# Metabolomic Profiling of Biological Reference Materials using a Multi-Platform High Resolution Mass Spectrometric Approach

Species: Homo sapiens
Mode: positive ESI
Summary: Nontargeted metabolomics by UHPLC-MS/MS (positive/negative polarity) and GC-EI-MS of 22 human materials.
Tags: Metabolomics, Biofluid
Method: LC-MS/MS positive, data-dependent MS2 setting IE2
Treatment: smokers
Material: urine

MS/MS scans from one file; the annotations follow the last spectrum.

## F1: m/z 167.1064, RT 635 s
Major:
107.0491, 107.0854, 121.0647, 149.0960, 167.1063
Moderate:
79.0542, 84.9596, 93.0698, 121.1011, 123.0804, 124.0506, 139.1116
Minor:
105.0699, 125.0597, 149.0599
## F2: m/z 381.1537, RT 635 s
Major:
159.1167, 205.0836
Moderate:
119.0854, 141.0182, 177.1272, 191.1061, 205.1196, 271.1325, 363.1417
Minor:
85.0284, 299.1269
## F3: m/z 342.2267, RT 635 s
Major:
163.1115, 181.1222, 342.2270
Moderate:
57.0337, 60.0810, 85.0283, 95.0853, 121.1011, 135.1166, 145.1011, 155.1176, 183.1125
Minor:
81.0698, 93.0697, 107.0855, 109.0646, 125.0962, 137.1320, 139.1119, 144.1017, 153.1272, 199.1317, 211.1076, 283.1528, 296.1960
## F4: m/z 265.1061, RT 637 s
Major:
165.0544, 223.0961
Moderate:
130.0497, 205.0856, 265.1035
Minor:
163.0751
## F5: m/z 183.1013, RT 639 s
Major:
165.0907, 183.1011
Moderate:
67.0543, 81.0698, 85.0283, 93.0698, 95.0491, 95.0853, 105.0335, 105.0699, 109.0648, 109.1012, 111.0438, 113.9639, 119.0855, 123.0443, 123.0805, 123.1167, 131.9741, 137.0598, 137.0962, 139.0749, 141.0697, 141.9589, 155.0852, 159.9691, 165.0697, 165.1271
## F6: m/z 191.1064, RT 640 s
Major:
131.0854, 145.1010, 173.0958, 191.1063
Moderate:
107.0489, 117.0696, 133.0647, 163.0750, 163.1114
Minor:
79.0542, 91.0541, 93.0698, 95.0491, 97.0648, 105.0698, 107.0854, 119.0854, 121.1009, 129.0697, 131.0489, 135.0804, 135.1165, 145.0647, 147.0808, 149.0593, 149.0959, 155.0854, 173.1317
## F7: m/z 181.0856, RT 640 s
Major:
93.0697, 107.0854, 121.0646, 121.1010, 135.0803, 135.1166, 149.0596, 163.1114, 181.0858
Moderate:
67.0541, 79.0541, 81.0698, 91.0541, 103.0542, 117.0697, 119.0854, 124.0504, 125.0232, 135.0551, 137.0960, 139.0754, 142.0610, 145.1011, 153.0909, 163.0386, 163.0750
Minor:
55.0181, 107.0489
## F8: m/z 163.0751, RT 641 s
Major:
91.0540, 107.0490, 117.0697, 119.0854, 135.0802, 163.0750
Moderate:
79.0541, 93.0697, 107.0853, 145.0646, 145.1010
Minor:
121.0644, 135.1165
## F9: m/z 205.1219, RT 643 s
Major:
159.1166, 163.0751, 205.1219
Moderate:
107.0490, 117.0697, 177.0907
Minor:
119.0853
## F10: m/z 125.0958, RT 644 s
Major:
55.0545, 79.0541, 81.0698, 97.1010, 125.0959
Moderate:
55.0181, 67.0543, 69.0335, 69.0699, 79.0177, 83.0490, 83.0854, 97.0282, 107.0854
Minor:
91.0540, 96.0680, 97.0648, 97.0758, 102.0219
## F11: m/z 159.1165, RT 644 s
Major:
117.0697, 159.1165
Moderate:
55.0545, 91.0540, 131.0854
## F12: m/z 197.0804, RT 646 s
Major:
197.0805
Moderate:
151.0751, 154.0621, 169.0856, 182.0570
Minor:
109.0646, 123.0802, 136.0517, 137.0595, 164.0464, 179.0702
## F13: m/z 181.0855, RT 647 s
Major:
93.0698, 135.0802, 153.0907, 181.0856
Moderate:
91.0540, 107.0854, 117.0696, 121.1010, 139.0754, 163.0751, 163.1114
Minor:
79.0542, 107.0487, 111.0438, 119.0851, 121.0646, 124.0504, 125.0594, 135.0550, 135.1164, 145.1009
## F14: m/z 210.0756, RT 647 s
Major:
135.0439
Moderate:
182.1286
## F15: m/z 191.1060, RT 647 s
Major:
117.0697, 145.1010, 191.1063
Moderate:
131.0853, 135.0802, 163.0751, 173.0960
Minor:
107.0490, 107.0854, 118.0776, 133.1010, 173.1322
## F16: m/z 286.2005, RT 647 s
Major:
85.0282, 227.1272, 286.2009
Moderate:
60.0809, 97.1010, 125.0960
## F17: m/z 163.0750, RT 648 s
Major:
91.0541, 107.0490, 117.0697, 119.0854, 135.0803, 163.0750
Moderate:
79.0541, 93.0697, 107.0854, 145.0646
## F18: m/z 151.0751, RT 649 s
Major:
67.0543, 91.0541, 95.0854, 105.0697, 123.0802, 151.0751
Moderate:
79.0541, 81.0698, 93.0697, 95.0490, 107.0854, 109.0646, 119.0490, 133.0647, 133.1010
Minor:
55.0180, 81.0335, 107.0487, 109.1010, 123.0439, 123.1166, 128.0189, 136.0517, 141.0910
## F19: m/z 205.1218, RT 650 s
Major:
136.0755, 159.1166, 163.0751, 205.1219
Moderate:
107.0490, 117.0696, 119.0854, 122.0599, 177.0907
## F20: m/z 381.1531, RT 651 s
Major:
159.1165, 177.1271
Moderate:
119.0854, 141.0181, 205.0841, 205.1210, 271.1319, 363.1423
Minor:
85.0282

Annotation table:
F1 (167.1064): Composition C10H15O2+; not identified further.
Peak assignments: 79.0542: C6H7+ (loss of C4H8O2); 93.0698: C7H9+ (loss of C3H6O2); 105.0699: C8H9+ (loss of C2H6O2); 107.0491: C7H7O+ (loss of C3H8O); 107.0854: C8H11+ (loss of C2H4O2); 121.0647: C8H9O+ (loss of C2H6O); 121.1011: C9H13+ (loss of CH2O2); 123.0804: C8H11O+ (loss of C2H4O); 125.0597: C7H9O2+ (loss of C3H6); 139.1116: C9H15O+ (loss of CO); 149.0960: C10H13O+ (loss of H2O); 167.1063: C10H15O2+ precursor
F2 (381.1537): Composition C19H25O8+; not identified further.
Peak assignments: 85.0284: C4H5O2+; 119.0854: C9H11+; 141.0182: C6H5O4+; 159.1167: C12H15+; 177.1272: C12H17O+; 191.1061: C12H15O2+ (loss of C7H10O6); 271.1325: C17H19O3+ (loss of C2H6O5); 299.1269: C18H19O4+ (loss of CH6O4)
F3 (342.2267): acylcarnitine; CAR 11:2;O; C18H31NO5; [M+H]+.
Peak assignments: 57.0337: C3H5O+; 60.0810: C3H10N+; 81.0698: C6H9+; 85.0283: C4H5O2+; 93.0697: C7H9+; 95.0853: C7H11+; 107.0855: C8H11+; 109.0646: C7H9O+; 121.1011: C9H13+; 125.0962: C8H13O+; 135.1166: C10H15+; 137.1320: C10H17+; 139.1119: C9H15O+; 144.1017: C7H14NO2+ (loss of C11H18O3); 145.1011: C11H13+ (loss of C7H19NO5); 153.1272: C10H17O+ (loss of C8H15NO4); 163.1115: C11H15O+ (loss of C7H17NO4); 181.1222: C11H17O2+ (loss of C7H15NO3); 199.1317: C11H19O3+ (loss of C7H13NO2); 283.1528: C15H23O5+ (loss of C3H9N); 342.2270: C18H32NO5+ precursor
F4 (265.1061): Composition C14H17O5+; not identified further.
Peak assignments: 163.0751: C10H11O2+ (loss of C4H6O3); 165.0544: C9H9O3+ (loss of C5H8O2); 205.0856: C12H13O3+ (loss of C2H4O2); 223.0961: C12H15O4+ (loss of C2H2O); 265.1035: C14H17O5+ precursor
F5 (183.1013): Composition C10H15O3+; not identified further.
Peak assignments: 67.0543: C5H7+ (loss of C5H8O3); 81.0698: C6H9+ (loss of C4H6O3); 85.0283: C4H5O2+ (loss of C6H10O); 93.0698: C7H9+ (loss of C3H6O3); 95.0491: C6H7O+ (loss of C4H8O2); 95.0853: C7H11+ (loss of C3H4O3); 105.0335: C7H5O+ (loss of C3H10O2); 105.0699: C8H9+ (loss of C2H6O3); 109.0648: C7H9O+ (loss of C3H6O2); 109.1012: C8H13+ (loss of C2H2O3); 111.0438: C6H7O2+ (loss of C4H8O); 119.0855: C9H11+ (loss of CH2O2 + H2O); 123.0443: C7H7O2+ (loss of C3H8O); 123.0805: C8H11O+ (loss of C2H4O2); 137.0598: C8H9O2+ (loss of C2H6O); 137.0962: C9H13O+ (loss of CH2O2); 139.0749: C8H11O2+ (loss of C2H4O); 165.0907: C10H13O2+ (loss of H2O); 183.1011: C10H15O3+ precursor
F6 (191.1064): Composition C12H15O2+; not identified further.
Peak assignments: 79.0542: C6H7+ (loss of C6H8O2); 91.0541: C7H7+ (loss of C5H8O2); 93.0698: C7H9+ (loss of C5H6O2); 95.0491: C6H7O+ (loss of C6H8O); 97.0648: C6H9O+ (loss of C6H6O); 105.0698: C8H9+ (loss of C4H6O2); 107.0489: C7H7O+ (loss of C5H8O); 107.0854: C8H11+ (loss of C4H4O2); 117.0696: C9H9+ (loss of C3H6O2); 119.0854: C9H11+ (loss of C3H4O2); 121.1009: C9H13+ (loss of C3H2O2); 129.0697: C10H9+ (loss of C2H6O2); 131.0489: C9H7O+ (loss of C3H8O); 131.0854: C10H11+ (loss of C2H4O2); 133.0647: C9H9O+ (loss of C3H6O); 135.0804: C9H11O+ (loss of C3H4O); 135.1165: C10H15+ (loss of C2O2); 145.0647: C10H9O+ (loss of C2H6O); 145.1010: C11H13+ (loss of CH2O2); 147.0808: C10H11O+ (loss of C2H4O); 149.0593: C9H9O2+ (loss of C3H6); 149.0959: C10H13O+ (loss of C2H2O); 155.0854: C12H11+ (loss of 2 H2O); 163.0750: C10H11O2+ (loss of C2H4); 163.1114: C11H15O+ (loss of CO); 173.0958: C12H13O+ (loss of H2O); 191.1063: C12H15O2+ precursor
F7 (181.0856): Composition C10H13O3+; not identified further.
Peak assignments: 55.0181: C3H3O+ (loss of C7H10O2); 67.0541: C5H7+ (loss of C5H6O3); 79.0541: C6H7+ (loss of C4H6O3); 81.0698: C6H9+ (loss of C4H4O3); 91.0541: C7H7+ (loss of C3H6O3); 93.0697: C7H9+ (loss of C3H4O3); 103.0542: C8H7+ (loss of C2H6O3); 107.0489: C7H7O+ (loss of C3H6O2); 107.0854: C8H11+ (loss of C2H2O3); 117.0697: C9H9+ (loss of CH2O2 + H2O); 119.0854: C9H11+ (loss of CH2O3); 121.0646: C8H9O+ (loss of C2H4O2); 125.0232: C6H5O3+ (loss of C4H8); 135.0803: C9H11O+ (loss of CH2O2); 137.0960: C9H13O+ (loss of CO2); 139.0754: C8H11O2+ (loss of C2H2O); 149.0596: C9H9O2+ (loss of CH4O); 153.0909: C9H13O2+ (loss of CO); 163.0750: C10H11O2+ (loss of H2O); 181.0858: C10H13O3+ precursor
F8 (163.0751): Composition C10H11O2+; not identified further. Possibly formed in the source. May be an in-source fragment of F9.
Peak assignments: 79.0541: C6H7+ (loss of C4H4O2); 91.0540: C7H7+ (loss of C3H4O2); 93.0697: C7H9+ (loss of C3H2O2); 107.0490: C7H7O+ (loss of C3H4O); 107.0853: C8H11+ (loss of C2O2); 117.0697: C9H9+ (loss of CH2O2); 119.0854: C9H11+ (loss of CO2); 121.0644: C8H9O+ (loss of C2H2O); 135.0802: C9H11O+ (loss of CO); 145.0646: C10H9O+ (loss of H2O); 163.0750: C10H11O2+ precursor
F9 (205.1219): Composition C13H17O2+; not identified further. Likely class: Phenylpropanoic acids.
Peak assignments: 107.0490: C7H7O+ (loss of C6H10O); 117.0697: C9H9+ (loss of C4H8O2); 119.0853: C9H11+ (loss of C4H6O2); 159.1166: C12H15+ (loss of CH2O2); 163.0751: C10H11O2+ (loss of C3H6); 177.0907: C11H13O2+ (loss of C2H4); 205.1219: C13H17O2+ precursor
F10 (125.0958): Composition C8H13O+; not identified further.
Peak assignments: 55.0181: C3H3O+ (loss of C5H10); 55.0545: C4H7+ (loss of C4H6O); 67.0543: C5H7+ (loss of C3H6O); 69.0335: C4H5O+ (loss of C4H8); 69.0699: C5H9+ (loss of C3H4O); 79.0541: C6H7+ (loss of C2H6O); 81.0698: C6H9+ (loss of C2H4O); 83.0490: C5H7O+ (loss of C3H6); 83.0854: C6H11+ (loss of C2H2O); 91.0540: C7H7+ (loss of CH6O); 97.0648: C6H9O+ (loss of C2H4); 97.1010: C7H13+ (loss of CO); 107.0854: C8H11+ (loss of H2O); 125.0959: C8H13O+ precursor
F11 (159.1165): Composition C12H15+; not identified further. Possibly formed in the source.
Peak assignments: 55.0545: C4H7+ (loss of C8H8); 91.0540: C7H7+ (loss of C5H8); 117.0697: C9H9+ (loss of C3H6); 131.0854: C10H11+ (loss of C2H4); 159.1165: C12H15+ precursor
F12 (197.0804): C10H13O4+; most likely C10H12O4 as [M+H]+. No structure assigned.
Ranked candidates for C10H12O4 [M+H]+: 2,6-dimethoxy-3,5-dimethylcyclohexa-2,5-diene-1,4-dione, COC1=C(C)C(=O)C(C)=C(OC)C1=O, p=7%; Aurantiogliocladin, COC1=C(OC)C(=O)C(C)=C(C)C1=O, p=5%; 4,5-dimethoxy-3,6-dimethylcyclohexa-3,5-diene-1,2-dione, COC1=C(C)C(=O)C(=O)C(C)=C1OC, p=4%; something else, p=84%
Peak assignments: 109.0646: C7H9O+ (loss of C3H4O3); 123.0802: C8H11O+ (loss of C2H2O3); 137.0595: C8H9O2+ (loss of C2H4O2); 151.0751: C9H11O2+ (loss of CH2O2); 154.0621: C8H10O3+•; 169.0856: C9H13O3+ (loss of CO); 179.0702: C10H11O3+ (loss of H2O); 182.0570: C9H10O4+•; 197.0805: C10H13O4+ precursor
F13 (181.0855): Composition C10H13O3+; not identified further.
Peak assignments: 79.0542: C6H7+ (loss of C4H6O3); 91.0540: C7H7+ (loss of C3H6O3); 93.0698: C7H9+ (loss of C3H4O3); 107.0487: C7H7O+ (loss of C3H6O2); 107.0854: C8H11+ (loss of C2H2O3); 111.0438: C6H7O2+ (loss of C4H6O); 117.0696: C9H9+ (loss of CH2O2 + H2O); 119.0851: C9H11+ (loss of CH2O3); 121.0646: C8H9O+ (loss of C2H4O2); 125.0594: C7H9O2+ (loss of C3H4O); 135.0802: C9H11O+ (loss of CH2O2); 139.0754: C8H11O2+ (loss of C2H2O); 153.0907: C9H13O2+ (loss of CO); 163.0751: C10H11O2+ (loss of H2O); 181.0856: C10H13O3+ precursor
F14 (210.0756): Composition C10H12NO4+; not identified further.
Peak assignments: 135.0439: C8H7O2+ (loss of C2H5NO2)
F15 (191.1060): Composition C12H15O2+; not identified further. Possibly formed in the source.
Peak assignments: 107.0490: C7H7O+ (loss of C5H8O); 107.0854: C8H11+ (loss of C4H4O2); 117.0697: C9H9+ (loss of C3H6O2); 131.0853: C10H11+ (loss of C2H4O2); 133.1010: C10H13+ (loss of C2H2O2); 135.0802: C9H11O+ (loss of C3H4O); 145.1010: C11H13+ (loss of CH2O2); 163.0751: C10H11O2+ (loss of C2H4); 173.0960: C12H13O+ (loss of H2O); 191.1063: C12H15O2+ precursor
F16 (286.2005): Composition C15H28NO4+; not identified further. Likely class: Fatty Acyls.
Peak assignments: 60.0809: C3H10N+; 85.0282: C4H5O2+; 97.1010: C7H13+ (loss of C8H15NO4); 125.0960: C8H13O+ (loss of C7H15NO3); 227.1272: C12H19O4+ (loss of C3H9N); 286.2009: C15H28NO4+ precursor
F17 (163.0750): Composition C10H11O2+; not identified further. Possibly formed in the source.
Peak assignments: 79.0541: C6H7+ (loss of C4H4O2); 91.0541: C7H7+ (loss of C3H4O2); 93.0697: C7H9+ (loss of C3H2O2); 107.0490: C7H7O+ (loss of C3H4O); 107.0854: C8H11+ (loss of C2O2); 117.0697: C9H9+ (loss of CH2O2); 119.0854: C9H11+ (loss of CO2); 135.0803: C9H11O+ (loss of CO); 145.0646: C10H9O+ (loss of H2O); 163.0750: C10H11O2+ precursor
F18 (151.0751): Composition C9H11O2+; not identified further. Possibly formed in the source. Possibly an in-source product of F12.
Peak assignments: 55.0180: C3H3O+ (loss of C6H8O); 67.0543: C5H7+ (loss of C4H4O2); 79.0541: C6H7+ (loss of C3H4O2); 81.0335: C5H5O+ (loss of C4H6O); 81.0698: C6H9+ (loss of C3H2O2); 91.0541: C7H7+ (loss of C2H4O2); 93.0697: C7H9+ (loss of C2H2O2); 95.0490: C6H7O+ (loss of C3H4O); 95.0854: C7H11+ (loss of C2O2); 105.0697: C8H9+ (loss of CH2O2); 107.0487: C7H7O+ (loss of C2H4O); 107.0854: C8H11+ (loss of CO2); 109.0646: C7H9O+ (loss of C2H2O); 119.0490: C8H7O+ (loss of CH4O); 123.0439: C7H7O2+ (loss of C2H4); 123.0802: C8H11O+ (loss of CO); 133.0647: C9H9O+ (loss of H2O); 151.0751: C9H11O2+ precursor
F19 (205.1218): Composition C13H17O2+; not identified further. Likely class: Phenylpropanoic acids.
Peak assignments: 107.0490: C7H7O+ (loss of C6H10O); 117.0696: C9H9+ (loss of C4H8O2); 119.0854: C9H11+ (loss of C4H6O2); 159.1166: C12H15+ (loss of CH2O2); 163.0751: C10H11O2+ (loss of C3H6); 177.0907: C11H13O2+ (loss of C2H4); 205.1219: C13H17O2+ precursor
F20 (381.1531): Composition C19H25O8+; not identified further.
Peak assignments: 85.0282: C4H5O2+; 119.0854: C9H11+; 141.0181: C6H5O4+; 159.1165: C12H15+; 177.1271: C12H17O+; 205.1210: C13H17O2+ (loss of C6H8O6); 271.1319: C17H19O3+ (loss of C2H6O5); 363.1423: C19H23O7+ (loss of H2O)
